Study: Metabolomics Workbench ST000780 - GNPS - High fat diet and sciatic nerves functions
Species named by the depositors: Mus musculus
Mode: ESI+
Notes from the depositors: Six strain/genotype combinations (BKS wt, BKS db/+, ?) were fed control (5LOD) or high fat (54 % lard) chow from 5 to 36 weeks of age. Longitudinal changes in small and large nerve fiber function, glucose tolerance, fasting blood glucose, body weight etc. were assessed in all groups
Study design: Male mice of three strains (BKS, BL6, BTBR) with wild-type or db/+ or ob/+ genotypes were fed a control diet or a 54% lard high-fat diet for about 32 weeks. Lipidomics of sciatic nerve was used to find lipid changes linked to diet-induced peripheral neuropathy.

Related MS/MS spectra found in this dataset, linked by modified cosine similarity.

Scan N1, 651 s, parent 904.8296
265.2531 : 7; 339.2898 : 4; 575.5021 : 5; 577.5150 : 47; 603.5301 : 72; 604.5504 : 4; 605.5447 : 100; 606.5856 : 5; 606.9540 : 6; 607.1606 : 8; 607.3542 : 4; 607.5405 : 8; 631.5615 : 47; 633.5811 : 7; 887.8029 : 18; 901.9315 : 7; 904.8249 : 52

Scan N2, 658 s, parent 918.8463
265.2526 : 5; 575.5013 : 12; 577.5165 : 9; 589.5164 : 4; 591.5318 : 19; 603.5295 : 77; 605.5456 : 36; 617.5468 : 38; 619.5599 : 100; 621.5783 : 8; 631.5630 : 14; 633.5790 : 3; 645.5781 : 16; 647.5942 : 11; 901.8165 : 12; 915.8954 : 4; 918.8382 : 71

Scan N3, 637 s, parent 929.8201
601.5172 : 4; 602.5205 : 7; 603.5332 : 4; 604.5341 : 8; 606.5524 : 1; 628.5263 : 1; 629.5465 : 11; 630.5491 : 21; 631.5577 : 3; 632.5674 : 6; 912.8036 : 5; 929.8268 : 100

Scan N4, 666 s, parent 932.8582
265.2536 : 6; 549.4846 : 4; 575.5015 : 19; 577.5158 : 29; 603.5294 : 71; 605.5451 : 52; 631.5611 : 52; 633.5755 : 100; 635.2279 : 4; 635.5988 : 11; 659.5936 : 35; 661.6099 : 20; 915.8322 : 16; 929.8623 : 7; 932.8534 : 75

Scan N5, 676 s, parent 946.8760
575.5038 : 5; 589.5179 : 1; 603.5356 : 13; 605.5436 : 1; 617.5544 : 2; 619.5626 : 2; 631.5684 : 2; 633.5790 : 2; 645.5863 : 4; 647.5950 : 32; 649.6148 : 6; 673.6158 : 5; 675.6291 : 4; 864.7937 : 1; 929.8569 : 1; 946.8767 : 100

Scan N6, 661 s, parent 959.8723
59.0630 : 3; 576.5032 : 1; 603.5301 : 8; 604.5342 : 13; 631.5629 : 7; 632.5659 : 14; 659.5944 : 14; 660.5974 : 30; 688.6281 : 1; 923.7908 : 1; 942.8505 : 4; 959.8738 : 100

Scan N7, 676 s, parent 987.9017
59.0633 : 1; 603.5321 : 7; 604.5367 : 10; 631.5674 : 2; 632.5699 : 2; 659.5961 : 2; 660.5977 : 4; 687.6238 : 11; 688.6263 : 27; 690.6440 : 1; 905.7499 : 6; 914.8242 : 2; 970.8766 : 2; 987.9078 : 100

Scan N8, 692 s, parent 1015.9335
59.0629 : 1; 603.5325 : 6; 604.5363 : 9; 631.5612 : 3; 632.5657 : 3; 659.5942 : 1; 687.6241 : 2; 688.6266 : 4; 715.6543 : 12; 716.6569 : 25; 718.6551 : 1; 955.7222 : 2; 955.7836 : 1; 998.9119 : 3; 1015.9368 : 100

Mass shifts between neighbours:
N2 to N4: +14.0119, +CH2
N4 to N6: +27.0141, +CHN
N1 to N4: +28.0286, +C2H4
N2 to N5: +28.0297, +C2H4
N6 to N8: +56.0612, +C4H8
N6 to N7: +28.0294, +C2H4
N3 to N6: +30.0522, +C2H6

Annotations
N4: Main product ions: 659.5936 C43H79O4+, 631.5611 C41H75O4+, 605.5451 C39H73O4+, 603.5294 C39H71O4+. Lipid: TG 56:2 (C59H110O6, [M+NH4]+). Only the total of carbons and double bonds is known.
N2: Peaks explained: 617.5468 C40H73O4+, 605.5456 C39H73O4+, 603.5295 C39H71O4+. [M+NH4]+ of TG 55:2, C58H108O6 (rule-based lipid annotation). Sum composition; the individual chains are not resolved.
N6: Composition C60H115N2O6+; not identified further. Another ion of the same compound would help confirm this.
N1: Level 3: TG 54:2 | C57H106O6 | [M+NH4]+. Sum composition; the individual chains are not resolved.
N5: Level 3: TG 57:2 | C60H112O6 | [M+NH4]+.
N8: Composition C64H123N2O6+; not identified further. Another ion of the same compound would help confirm this.
N7: Composition C62H119N2O6+; not identified further. Another ion of the same compound would help confirm this.
N3: Main product ions: 630.5491 C40H72NO4+, 604.5341 C38H70NO4+. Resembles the [M+NH4]+ spectrum of TG 54:4 (m/z 900.8015); the precursor differs by +CH3N. Ion C58H109N2O6+, neutral C58H105NO6. The link is tentative.
